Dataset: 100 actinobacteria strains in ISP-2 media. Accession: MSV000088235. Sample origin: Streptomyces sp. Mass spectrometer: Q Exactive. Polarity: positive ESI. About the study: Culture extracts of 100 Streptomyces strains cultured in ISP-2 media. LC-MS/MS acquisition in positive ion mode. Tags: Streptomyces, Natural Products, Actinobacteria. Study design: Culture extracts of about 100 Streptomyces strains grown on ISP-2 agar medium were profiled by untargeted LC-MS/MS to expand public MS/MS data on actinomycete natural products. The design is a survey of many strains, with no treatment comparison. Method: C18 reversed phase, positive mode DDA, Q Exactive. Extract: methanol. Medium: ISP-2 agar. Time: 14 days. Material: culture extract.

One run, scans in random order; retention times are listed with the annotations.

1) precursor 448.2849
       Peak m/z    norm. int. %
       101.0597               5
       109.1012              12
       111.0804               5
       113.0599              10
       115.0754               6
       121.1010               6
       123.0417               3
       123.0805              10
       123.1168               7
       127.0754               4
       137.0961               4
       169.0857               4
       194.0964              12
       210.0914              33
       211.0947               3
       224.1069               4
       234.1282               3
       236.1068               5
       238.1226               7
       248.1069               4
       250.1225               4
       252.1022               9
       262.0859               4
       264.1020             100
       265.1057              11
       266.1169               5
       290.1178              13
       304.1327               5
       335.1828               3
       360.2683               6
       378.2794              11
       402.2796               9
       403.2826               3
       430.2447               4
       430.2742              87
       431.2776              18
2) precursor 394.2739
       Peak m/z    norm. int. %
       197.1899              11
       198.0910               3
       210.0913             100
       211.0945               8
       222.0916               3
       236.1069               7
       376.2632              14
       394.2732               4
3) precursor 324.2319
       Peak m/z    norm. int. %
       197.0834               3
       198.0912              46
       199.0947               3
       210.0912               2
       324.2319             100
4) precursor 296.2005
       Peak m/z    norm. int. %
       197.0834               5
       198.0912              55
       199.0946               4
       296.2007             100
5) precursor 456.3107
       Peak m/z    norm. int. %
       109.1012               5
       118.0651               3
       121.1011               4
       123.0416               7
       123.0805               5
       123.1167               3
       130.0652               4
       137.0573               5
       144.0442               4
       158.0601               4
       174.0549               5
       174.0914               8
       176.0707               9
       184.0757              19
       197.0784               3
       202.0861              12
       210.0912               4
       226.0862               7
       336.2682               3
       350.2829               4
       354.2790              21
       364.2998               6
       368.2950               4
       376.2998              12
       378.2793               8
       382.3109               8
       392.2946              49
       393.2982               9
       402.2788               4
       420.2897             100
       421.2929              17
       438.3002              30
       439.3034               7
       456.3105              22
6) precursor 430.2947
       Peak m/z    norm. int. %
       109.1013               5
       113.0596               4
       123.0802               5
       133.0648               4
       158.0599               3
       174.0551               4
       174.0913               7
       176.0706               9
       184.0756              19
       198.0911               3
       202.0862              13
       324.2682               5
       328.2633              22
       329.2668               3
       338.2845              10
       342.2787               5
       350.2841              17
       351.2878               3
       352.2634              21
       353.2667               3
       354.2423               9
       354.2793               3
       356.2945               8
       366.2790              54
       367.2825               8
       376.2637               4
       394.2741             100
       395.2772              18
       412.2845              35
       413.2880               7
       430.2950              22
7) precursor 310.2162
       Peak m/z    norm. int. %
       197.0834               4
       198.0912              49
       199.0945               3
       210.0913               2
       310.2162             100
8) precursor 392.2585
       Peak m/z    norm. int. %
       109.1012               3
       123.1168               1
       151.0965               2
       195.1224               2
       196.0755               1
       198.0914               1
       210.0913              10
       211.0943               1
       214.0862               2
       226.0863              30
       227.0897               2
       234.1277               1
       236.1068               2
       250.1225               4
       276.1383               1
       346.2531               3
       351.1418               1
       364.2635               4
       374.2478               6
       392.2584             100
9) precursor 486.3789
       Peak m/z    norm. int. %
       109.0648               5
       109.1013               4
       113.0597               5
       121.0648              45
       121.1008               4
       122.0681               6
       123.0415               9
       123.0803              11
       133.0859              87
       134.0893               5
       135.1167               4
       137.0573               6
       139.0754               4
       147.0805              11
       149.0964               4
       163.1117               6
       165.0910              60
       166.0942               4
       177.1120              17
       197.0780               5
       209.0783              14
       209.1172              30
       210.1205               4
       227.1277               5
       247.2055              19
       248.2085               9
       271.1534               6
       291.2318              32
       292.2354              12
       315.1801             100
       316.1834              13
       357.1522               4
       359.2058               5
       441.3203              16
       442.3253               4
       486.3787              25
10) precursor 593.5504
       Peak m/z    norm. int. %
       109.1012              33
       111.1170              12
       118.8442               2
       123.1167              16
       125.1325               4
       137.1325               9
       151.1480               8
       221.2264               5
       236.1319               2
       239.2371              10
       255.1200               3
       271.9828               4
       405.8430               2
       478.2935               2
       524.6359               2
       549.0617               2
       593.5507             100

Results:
1 (448.2849): C29H38NO3+; most likely C29H37NO3 as [M+H]+. No structure assigned. Retention time: 8.5 min.
Fragment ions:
  101.0597: C5H9O2+
  109.1012: C8H13+
  111.0804: C7H11O+
  113.0599: C6H9O2+
  115.0754: C6H11O2+
  121.1010: C9H13+
  123.1168: C9H15+
  169.0857: C9H13O3+
  194.0964: C14H12N+
  210.0914: C14H12NO+
  236.1068: C16H14NO+
  238.1226: C16H16NO+
  252.1022: C16H14NO2+
  262.0859: C17H12NO2+
  264.1020: C17H14NO2+
  266.1169: C17H16NO2+
  290.1178: C19H16NO2+
  304.1327: C20H18NO2+
  360.2683: C26H34N+ (C3H4O3 lost)
  378.2794: C26H36NO+ (C3H2O2 lost)
  402.2796: C28H36NO+ (CH2O2 lost)
  430.2742: C29H36NO2+ (H2O lost)
Candidates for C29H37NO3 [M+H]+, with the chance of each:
  Lilopristone, CN(C)c1ccc(C2CC3(C)C(CCC3(O)C=CCO)C3CCC4=CC(=O)CCC4=C23)cc1 (0.49)
  not listed (0.51)
2 (394.2739): Tentative composition C26H36NO2+. Retention time: 8.0 min.
Fragment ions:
  197.1899: C13H25O+
  210.0913: C14H12NO+
  236.1069: C16H14NO+
  376.2632: C26H34NO+ (H2O lost)
  394.2732: precursor
Candidates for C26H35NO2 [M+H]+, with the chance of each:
  2-(6-pentoxyhept-1-enyl)-5-(4-prop-2-enoxyphenyl)pyridine, C=CCOc1ccc(-c2ccc(C=CCCCC(C)OCCCCC)nc2)cc1 (0.13)
  5-[4-(6-pentoxyhept-1-enyl)phenyl]-2-prop-2-enoxypyridine, C=CCOc1ccc(-c2ccc(C=CCCCC(C)OCCCCC)cc2)cn1 (0.10)
  2,4-dimethyl-4-(1-pentyl-2-phenylindol-6-yl)oxypentan-2-ol, CCCCCn1c(-c2ccccc2)cc2ccc(OC(C)(C)CC(C)(C)O)cc21 (0.10)
  5-(6-pentoxyhept-1-enyl)-2-(4-prop-2-enoxyphenyl)pyridine, C=CCOc1ccc(-c2ccc(C=CCCCC(C)OCCCCC)cn2)cc1 (0.06)
  2-[4-(6-pentoxyhept-1-enyl)phenyl]-5-prop-2-enoxypyridine, C=CCOc1ccc(-c2ccc(C=CCCCC(C)OCCCCC)cc2)nc1 (0.05)
  not listed (0.56)
3 (324.2319): Ion formula C22H30NO+; adduct and structure open. Class: Indoles and derivatives. Retention time: 8.1 min.
Fragment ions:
  198.0912: C13H12NO+
  210.0912: C14H12NO+
  324.2319: precursor
4 (296.2005): Tentative composition C20H26NO+. Retention time: 7.7 min.
Fragment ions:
  198.0912: C13H12NO+ (C7H14 lost)
  296.2007: precursor
5 (456.3107): Ion formula C28H42NO4+; adduct and structure open. Retention time: 8.0 min.
Fragment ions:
  109.1012: C8H13+
  130.0652: C9H8N+
  144.0442: C9H6NO+
  158.0601: C10H8NO+
  174.0549: C10H8NO2+
  174.0914: C11H12NO+
  176.0707: C10H10NO2+
  184.0757: C12H10NO+
  202.0861: C12H12NO2+
  210.0912: C14H12NO+
  226.0862: C14H12NO2+
  354.2790: C24H36NO+
  364.2998: C26H38N+ (C2H4O4 lost)
  376.2998: C27H38N+ (CH4O4 lost)
  378.2793: C26H36NO+ (C2H6O3 lost)
  382.3109: C26H40NO+ (C2H2O3 lost)
  392.2946: C27H38NO+ (CH2O2 + H2O lost)
  402.2788: C28H36NO+ (3 H2O lost)
  420.2897: C28H38NO2+ (2 H2O lost)
  438.3002: C28H40NO3+ (H2O lost)
  456.3105: precursor
6 (430.2947): Ion formula C26H40NO4+; adduct and structure open. Retention time: 7.9 min.
Fragment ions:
  109.1013: C8H13+
  113.0596: C6H9O2+
  133.0648: C9H9O+
  174.0913: C11H12NO+
  176.0706: C10H10NO2+
  184.0756: C12H10NO+
  202.0862: C12H12NO2+
  324.2682: C23H34N+
  328.2633: C22H34NO+
  338.2845: C24H36N+ (C2H4O4 lost)
  342.2787: C23H36NO+ (C3H4O3 lost)
  350.2841: C25H36N+ (CH4O4 lost)
  352.2634: C24H34NO+ (C2H6O3 lost)
  354.2423: C23H32NO2+ (C3H8O2 lost)
  356.2945: C24H38NO+ (C2H2O3 lost)
  366.2790: C25H36NO+ (CH2O2 + H2O lost)
  394.2741: C26H36NO2+ (2 H2O lost)
  412.2845: C26H38NO3+ (H2O lost)
  430.2950: precursor
7 (310.2162): C21H28NO+; most likely C21H27NO as [M+H]+. No structure assigned. Retention time: 7.9 min.
Fragment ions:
  198.0912: C13H12NO+
  210.0913: C14H12NO+
  310.2162: precursor
Candidates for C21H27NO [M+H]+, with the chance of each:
  2-methyl-1-(6-methylheptyl)-9H-carbazol-3-ol, Cc1c(O)cc2c([nH]c3ccccc32)c1CCCCCC(C)C (0.41)
  2-methyl-1-(5-methylheptyl)-9H-carbazol-3-ol, CCC(C)CCCCc1c(C)c(O)cc2c1[nH]c1ccccc12 (0.04)
  not listed (0.55)
8 (392.2585): Tentative composition C26H34NO2+. Retention time: 8.3 min.
Fragment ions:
  109.1012: C8H13+
  123.1168: C9H15+
  196.0755: C13H10NO+
  210.0913: C14H12NO+
  214.0862: C13H12NO2+
  226.0863: C14H12NO2+
  236.1068: C16H14NO+
  250.1225: C17H16NO+
  346.2531: C25H32N+ (CH2O2 lost)
  364.2635: C25H34NO+ (CO lost)
  374.2478: C26H32NO+ (H2O lost)
  392.2584: precursor
9 (486.3789): C27H52NO6+; most likely C27H48O6 as [M+NH4]+. No structure assigned. Class: Benzene and substituted derivatives. Retention time: 7.7 min.
Fragment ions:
  109.0648: C7H9O+
  113.0597: C6H9O2+
  121.0648: C8H9O+
  135.1167: C10H15+
  139.0754: C8H11O2+
  147.0805: C10H11O+
  163.1117: C11H15O+
  165.0910: C10H13O2+
  209.1172: C12H17O3+
  227.1277: C12H19O4+
  247.2055: C17H27O+
  271.1534: C14H23O5+
  315.1801: C16H27O6+
  441.3203: C25H45O6+ (C2H7N lost)
  486.3787: precursor
10 (593.5504): Ion formula C38H73O4+; adduct and structure open. Retention time: 10.8 min.
Fragment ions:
  109.1012: C8H13+
  111.1170: C8H15+
  123.1167: C9H15+
  125.1325: C9H17+
  137.1325: C10H17+
  151.1480: C11H19+
  221.2264: C16H29+
  239.2371: C16H31O+
  593.5507: precursor
